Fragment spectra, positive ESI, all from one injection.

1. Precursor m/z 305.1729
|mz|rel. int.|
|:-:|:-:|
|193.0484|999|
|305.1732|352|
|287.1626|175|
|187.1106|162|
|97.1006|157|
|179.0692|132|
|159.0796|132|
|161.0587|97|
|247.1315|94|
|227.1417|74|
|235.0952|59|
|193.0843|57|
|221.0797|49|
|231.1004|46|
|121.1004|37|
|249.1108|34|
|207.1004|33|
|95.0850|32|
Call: Peaks explained: 287.1626 C18H23O3+, 193.0484 C10H9O4+. Composition C18H25O4+; not identified further. It comes off at 9.5 min.

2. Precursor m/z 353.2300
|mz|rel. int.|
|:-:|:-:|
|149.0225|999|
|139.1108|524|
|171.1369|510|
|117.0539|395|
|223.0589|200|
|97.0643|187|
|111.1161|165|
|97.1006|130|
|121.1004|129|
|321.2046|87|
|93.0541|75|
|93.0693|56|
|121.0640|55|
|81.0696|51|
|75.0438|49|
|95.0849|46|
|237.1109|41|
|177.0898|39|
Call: C20H33O5+; most likely C20H32O5 as [M+H]+. No structure assigned. It comes off at 9.7 min.

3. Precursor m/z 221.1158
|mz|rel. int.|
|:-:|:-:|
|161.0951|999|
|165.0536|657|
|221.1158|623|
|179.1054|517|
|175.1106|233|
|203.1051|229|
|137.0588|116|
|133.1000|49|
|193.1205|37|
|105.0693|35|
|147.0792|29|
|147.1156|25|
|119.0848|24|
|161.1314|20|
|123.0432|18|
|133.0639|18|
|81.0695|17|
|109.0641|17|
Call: Fragment formulas: 203.1051 C13H15O2+, 179.1054 C11H15O2+, 175.1106 C12H15O+, 165.0536 C9H9O3+, 161.0951 C11H13O+, 137.0588 C8H9O2+. C13H17O3+; most likely C13H16O3 as [M+H]+. No structure assigned. It comes off at 10.3 min.
Structure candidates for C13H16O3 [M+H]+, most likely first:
CC(=O)C=CC12OC1(C)C=CC(=O)C2(C)C: 0.29
7-tert-butyl-1-oxaspiro[4.5]deca-6,9-diene-2,8-dione, CC(C)(C)C1=CC2(C=CC1=O)CCC(=O)O2: 0.05
not listed: 0.66

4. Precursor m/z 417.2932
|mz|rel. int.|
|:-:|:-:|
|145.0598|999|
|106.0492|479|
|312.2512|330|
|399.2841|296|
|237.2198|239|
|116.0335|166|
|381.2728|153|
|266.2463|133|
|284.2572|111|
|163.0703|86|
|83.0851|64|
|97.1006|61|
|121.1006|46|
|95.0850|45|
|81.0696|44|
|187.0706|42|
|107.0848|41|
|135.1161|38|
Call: C21H41N2O6+; most likely C21H40N2O6 as [M+H]+. No structure assigned. Likely class: Carboxylic acids and derivatives. It comes off at 10.0 min.
Structure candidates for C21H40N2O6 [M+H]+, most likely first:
CCCCCCCCCCCCCC(O)CC(=O)NCC(=O)NC(CO)C(=O)O (in silico): 0.15
CC(C)CCCCCCCCCCC(O)CC(=O)NCC(=O)NC(CO)C(=O)O (in silico): 0.06
not listed: 0.79

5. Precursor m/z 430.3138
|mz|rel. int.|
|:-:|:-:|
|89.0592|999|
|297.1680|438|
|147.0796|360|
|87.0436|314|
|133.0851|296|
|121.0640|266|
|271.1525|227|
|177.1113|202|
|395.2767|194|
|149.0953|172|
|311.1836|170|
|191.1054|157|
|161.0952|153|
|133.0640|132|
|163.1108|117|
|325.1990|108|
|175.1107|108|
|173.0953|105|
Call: Fragments: 395.2767 C23H39O5+, 271.1525 C14H23O5+, 149.0953 C10H13O+, 147.0796 C10H11O+, 121.0640 C8H9O+, 87.0436 C4H7O2+. C23H44NO6+; most likely C23H40O6 as [M+NH4]+. No structure assigned. It comes off at 9.4 min.

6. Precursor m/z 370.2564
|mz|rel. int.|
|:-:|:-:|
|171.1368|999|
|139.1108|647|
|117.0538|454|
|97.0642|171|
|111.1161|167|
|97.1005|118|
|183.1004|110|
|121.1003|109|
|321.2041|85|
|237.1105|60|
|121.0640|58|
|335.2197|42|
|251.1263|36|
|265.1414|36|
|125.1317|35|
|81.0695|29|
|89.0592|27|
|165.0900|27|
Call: Main product ions: 171.1368 C10H19O2+, 139.1108 C9H15O+, 117.0538 C5H9O3+. C20H36NO5+; most likely C20H32O5 as [M+NH4]+. No structure assigned. It comes off at 9.6 min.

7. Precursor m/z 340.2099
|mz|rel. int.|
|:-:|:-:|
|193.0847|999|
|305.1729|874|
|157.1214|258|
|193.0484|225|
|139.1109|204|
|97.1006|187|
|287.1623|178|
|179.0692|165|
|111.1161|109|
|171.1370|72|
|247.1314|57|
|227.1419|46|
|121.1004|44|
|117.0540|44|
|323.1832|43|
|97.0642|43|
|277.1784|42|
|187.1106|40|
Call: Fragments: 305.1729 C18H25O4+, 287.1623 C18H23O3+, 193.0847 C11H13O3+, 157.1214 C9H17O2+, 139.1109 C9H15O+, 97.1006 C7H13+. C18H30NO5+; most likely C18H26O5 as [M+NH4]+. No structure assigned. It comes off at 9.6 min.

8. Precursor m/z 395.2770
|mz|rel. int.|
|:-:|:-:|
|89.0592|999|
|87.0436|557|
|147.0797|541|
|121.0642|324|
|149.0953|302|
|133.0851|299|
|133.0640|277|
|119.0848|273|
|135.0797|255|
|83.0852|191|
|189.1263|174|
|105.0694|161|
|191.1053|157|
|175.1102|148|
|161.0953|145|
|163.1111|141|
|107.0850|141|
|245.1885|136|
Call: Main product ions: 149.0953 C10H13O+, 147.0797 C10H11O+, 121.0642 C8H9O+, 87.0436 C4H7O2+. Composition C23H39O5+; not identified further. It comes off at 9.5 min.

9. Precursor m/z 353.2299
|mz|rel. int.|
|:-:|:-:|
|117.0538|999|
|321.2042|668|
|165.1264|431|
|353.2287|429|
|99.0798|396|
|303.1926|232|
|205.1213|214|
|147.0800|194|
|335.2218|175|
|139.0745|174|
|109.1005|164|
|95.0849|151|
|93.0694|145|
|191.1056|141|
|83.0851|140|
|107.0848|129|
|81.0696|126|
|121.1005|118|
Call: Assigned ions: 321.2042 C19H29O4+, 165.1264 C11H17O+, 117.0538 C5H9O3+. Composition C20H33O5+; not identified further. It comes off at 10.0 min.

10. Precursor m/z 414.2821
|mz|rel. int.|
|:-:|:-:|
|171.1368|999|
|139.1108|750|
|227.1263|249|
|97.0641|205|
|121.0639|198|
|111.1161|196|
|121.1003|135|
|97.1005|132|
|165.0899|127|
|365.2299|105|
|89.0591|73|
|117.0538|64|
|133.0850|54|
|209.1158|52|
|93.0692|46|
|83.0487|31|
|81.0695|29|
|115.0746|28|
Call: Main product ions: 227.1263 C12H19O4+, 171.1368 C10H19O2+, 139.1108 C9H15O+, 97.0641 C6H9O+. C22H40NO6+; most likely C22H36O6 as [M+NH4]+. No structure assigned. It comes off at 9.6 min.

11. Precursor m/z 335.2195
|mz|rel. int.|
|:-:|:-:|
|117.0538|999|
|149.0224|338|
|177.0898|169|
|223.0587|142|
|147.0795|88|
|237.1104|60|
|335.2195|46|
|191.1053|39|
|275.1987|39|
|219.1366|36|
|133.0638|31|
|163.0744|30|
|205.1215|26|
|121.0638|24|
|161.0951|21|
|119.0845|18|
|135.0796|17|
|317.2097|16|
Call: Fragment formulas: 149.0224 C8H5O3+, 117.0538 C5H9O3+. Composition C20H31O4+; not identified further. It comes off at 9.7 min.

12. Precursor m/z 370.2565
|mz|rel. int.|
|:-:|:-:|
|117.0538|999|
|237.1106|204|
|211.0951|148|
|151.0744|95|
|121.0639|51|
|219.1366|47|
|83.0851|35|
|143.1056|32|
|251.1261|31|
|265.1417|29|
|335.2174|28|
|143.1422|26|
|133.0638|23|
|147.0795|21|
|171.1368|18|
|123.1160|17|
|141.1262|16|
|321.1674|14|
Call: Assigned ions: 211.0951 C11H15O4+, 151.0744 C9H11O2+, 121.0639 C8H9O+, 117.0538 C5H9O3+. C20H36NO5+; most likely C20H32O5 as [M+NH4]+. No structure assigned. It comes off at 9.9 min.

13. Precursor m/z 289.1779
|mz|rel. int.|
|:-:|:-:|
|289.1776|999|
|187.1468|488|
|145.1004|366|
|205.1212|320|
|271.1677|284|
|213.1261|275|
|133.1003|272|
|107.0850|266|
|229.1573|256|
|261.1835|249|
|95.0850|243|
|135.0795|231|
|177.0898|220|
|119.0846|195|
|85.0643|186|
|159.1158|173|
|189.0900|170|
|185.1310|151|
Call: Fragments: 187.1468 C14H19+, 145.1004 C11H13+. Composition C18H25O3+; not identified further. It comes off at 10.2 min.

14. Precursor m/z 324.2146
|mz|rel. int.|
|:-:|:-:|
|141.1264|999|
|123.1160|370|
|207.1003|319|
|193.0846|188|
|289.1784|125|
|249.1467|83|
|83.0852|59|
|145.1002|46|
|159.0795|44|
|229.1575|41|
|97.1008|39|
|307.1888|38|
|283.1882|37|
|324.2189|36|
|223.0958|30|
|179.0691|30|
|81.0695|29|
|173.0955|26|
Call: Composition C18H30NO4+; not identified further. Likely class: Benzene and substituted derivatives. It comes off at 10.0 min.

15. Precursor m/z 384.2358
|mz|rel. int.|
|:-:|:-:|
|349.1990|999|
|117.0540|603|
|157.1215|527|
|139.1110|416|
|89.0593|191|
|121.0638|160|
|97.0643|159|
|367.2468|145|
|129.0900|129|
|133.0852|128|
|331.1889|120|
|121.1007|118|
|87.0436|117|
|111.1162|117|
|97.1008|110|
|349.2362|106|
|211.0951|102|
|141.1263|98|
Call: C20H34NO6+; most likely C20H30O6 as [M+NH4]+. No structure assigned. It comes off at 9.5 min.

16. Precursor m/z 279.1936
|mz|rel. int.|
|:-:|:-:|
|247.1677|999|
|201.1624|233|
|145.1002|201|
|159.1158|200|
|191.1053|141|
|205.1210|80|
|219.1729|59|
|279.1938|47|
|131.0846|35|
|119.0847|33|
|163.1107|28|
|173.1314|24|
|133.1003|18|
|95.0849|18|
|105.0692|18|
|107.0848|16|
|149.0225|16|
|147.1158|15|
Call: Fragments: 247.1677 C16H23O2+, 201.1624 C15H21+. Composition C17H27O3+; not identified further. It comes off at 10.2 min.

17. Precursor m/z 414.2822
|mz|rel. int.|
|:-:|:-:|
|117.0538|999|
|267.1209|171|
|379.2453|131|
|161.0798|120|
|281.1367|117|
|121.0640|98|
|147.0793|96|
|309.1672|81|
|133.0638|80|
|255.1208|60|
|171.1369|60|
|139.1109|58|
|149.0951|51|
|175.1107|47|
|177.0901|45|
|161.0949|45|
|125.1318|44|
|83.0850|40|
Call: Peaks explained: 379.2453 C22H35O5+, 117.0538 C5H9O3+. C22H40NO6+; most likely C22H36O6 as [M+NH4]+. No structure assigned. It comes off at 10.0 min.

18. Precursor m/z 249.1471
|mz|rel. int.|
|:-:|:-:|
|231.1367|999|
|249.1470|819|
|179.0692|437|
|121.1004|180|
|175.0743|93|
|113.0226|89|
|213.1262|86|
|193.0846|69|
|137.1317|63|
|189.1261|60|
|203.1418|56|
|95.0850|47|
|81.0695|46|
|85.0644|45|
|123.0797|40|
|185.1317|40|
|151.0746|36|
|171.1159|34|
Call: Fragment formulas: 231.1367 C15H19O2+, 213.1262 C15H17O+, 179.0692 C10H11O3+, 175.0743 C11H11O2+, 121.1004 C9H13+, 113.0226 C5H5O3+. C15H21O3+; most likely C15H20O3 as [M+H]+. No structure assigned. It comes off at 9.6 min.

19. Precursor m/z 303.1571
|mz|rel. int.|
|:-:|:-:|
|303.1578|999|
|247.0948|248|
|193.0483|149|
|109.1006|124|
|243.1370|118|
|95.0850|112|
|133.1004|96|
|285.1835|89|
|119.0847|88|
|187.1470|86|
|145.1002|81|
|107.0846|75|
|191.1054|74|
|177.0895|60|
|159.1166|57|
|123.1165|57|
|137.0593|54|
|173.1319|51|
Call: Fragments: 247.0948 C14H15O4+, 193.0483 C10H9O4+. Composition C18H23O4+; not identified further. It comes off at 10.1 min.

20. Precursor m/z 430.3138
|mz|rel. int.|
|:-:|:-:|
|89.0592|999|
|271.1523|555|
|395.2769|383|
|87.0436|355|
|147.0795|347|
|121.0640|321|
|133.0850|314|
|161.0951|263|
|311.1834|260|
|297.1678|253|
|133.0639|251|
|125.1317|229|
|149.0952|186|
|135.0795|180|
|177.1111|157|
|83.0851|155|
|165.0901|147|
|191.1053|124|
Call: Fragments: 395.2769 C23H39O5+, 271.1523 C14H23O5+. C23H44NO6+; most likely C23H40O6 as [M+NH4]+. No structure assigned. It comes off at 9.3 min.

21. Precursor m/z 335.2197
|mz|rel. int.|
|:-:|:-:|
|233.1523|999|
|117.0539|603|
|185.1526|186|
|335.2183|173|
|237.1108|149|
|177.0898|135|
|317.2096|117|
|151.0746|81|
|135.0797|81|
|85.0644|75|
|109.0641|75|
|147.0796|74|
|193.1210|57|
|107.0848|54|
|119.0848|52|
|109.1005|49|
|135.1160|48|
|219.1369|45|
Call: Peaks explained: 317.2096 C20H29O3+, 237.1108 C13H17O4+, 233.1523 C15H21O2+, 185.1526 C11H21O2+, 177.0898 C11H13O2+, 117.0539 C5H9O3+. Composition C20H31O4+; not identified further. It comes off at 9.5 min.

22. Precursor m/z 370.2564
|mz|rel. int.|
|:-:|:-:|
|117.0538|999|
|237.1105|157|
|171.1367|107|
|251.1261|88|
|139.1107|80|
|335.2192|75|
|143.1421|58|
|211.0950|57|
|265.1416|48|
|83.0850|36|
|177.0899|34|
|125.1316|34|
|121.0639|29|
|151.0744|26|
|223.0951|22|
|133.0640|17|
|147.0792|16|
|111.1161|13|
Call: Assigned ions: 171.1367 C10H19O2+, 117.0538 C5H9O3+. C20H36NO5+; most likely C20H32O5 as [M+NH4]+. No structure assigned. It comes off at 9.8 min.

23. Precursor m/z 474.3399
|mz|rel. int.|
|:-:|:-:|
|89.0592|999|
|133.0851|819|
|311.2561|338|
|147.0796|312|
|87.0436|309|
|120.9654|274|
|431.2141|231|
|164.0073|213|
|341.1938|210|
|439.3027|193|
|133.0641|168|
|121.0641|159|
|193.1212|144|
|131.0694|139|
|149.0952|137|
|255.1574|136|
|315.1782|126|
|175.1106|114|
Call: Assigned ions: 311.2561 C19H35O3+, 147.0796 C10H11O+. C25H48NO7+; most likely C25H44O7 as [M+NH4]+. No structure assigned. Likely class: Benzene and substituted derivatives. It comes off at 9.5 min.

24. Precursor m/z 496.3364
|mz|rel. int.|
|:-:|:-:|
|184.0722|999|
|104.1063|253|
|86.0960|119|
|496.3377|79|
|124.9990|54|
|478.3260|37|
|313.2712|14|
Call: Assigned ions: 184.0722 C5H15NO4P+, 124.9990 C2H6O4P+, 104.1063 C5H14NO+, 86.0960 C5H12N+. LPC 16:0, C24H50NO7P, [M+H]+; lysophosphatidylcholine by its class-specific fragments. Branching and the place of the chain on the backbone are not determined. It comes off at 9.9 min.

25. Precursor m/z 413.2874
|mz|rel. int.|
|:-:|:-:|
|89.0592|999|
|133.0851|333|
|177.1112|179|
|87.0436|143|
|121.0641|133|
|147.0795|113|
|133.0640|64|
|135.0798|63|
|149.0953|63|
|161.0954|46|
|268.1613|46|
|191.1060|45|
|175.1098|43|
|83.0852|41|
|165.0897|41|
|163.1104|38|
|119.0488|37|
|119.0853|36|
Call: Main product ions: 147.0795 C10H11O+, 133.0640 C9H9O+, 121.0641 C8H9O+, 87.0436 C4H7O2+. C23H41O6+; most likely C23H40O6 as [M+H]+. No structure assigned. It comes off at 9.5 min.

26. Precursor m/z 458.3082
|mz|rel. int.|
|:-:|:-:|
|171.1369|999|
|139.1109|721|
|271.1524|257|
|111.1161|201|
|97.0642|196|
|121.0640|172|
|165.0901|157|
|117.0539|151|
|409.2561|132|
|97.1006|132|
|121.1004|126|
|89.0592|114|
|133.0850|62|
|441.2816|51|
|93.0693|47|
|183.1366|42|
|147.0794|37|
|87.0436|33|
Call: C24H44NO7+; most likely C24H40O7 as [M+NH4]+. No structure assigned. It comes off at 9.7 min.

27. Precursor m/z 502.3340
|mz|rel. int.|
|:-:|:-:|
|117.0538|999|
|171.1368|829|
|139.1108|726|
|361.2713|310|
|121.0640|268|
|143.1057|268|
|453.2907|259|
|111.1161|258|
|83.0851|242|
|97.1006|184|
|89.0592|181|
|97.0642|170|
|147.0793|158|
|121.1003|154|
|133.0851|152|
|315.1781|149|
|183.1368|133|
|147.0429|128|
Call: Peaks explained: 171.1368 C10H19O2+, 117.0538 C5H9O3+. C26H48NO8+; most likely C26H44O8 as [M+NH4]+. No structure assigned. It comes off at 9.8 min.

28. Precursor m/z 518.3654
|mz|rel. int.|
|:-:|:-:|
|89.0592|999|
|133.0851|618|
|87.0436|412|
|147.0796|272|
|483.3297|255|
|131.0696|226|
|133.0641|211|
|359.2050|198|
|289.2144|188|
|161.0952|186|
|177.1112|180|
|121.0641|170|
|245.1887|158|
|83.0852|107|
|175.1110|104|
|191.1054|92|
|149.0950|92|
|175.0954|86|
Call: Assigned ions: 483.3297 C27H47O7+, 147.0796 C10H11O+, 131.0696 C6H11O3+, 87.0436 C4H7O2+. C27H52NO8+; most likely C27H48O8 as [M+NH4]+. No structure assigned. It comes off at 9.4 min.

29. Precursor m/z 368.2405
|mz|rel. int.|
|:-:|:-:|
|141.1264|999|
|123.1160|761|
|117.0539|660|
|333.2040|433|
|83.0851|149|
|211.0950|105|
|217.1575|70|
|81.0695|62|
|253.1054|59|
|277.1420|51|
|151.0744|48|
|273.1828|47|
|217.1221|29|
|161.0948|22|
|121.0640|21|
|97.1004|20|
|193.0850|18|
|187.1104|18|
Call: Fragment formulas: 141.1264 C9H17O+, 123.1160 C9H15+, 117.0539 C5H9O3+. Composition C20H34NO5+; not identified further. It comes off at 9.9 min.

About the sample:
Source given for the study: environmental samples
Acquired on: Q Exactive
Extract: PPL solid-phase extraction
Bloom: 3
Setting: BEAST 2018 mesocosm experiment
Material: seawater dissolved organic matter
Project: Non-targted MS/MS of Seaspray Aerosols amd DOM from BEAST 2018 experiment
Tags: DOM, Seaspray, Aerosol
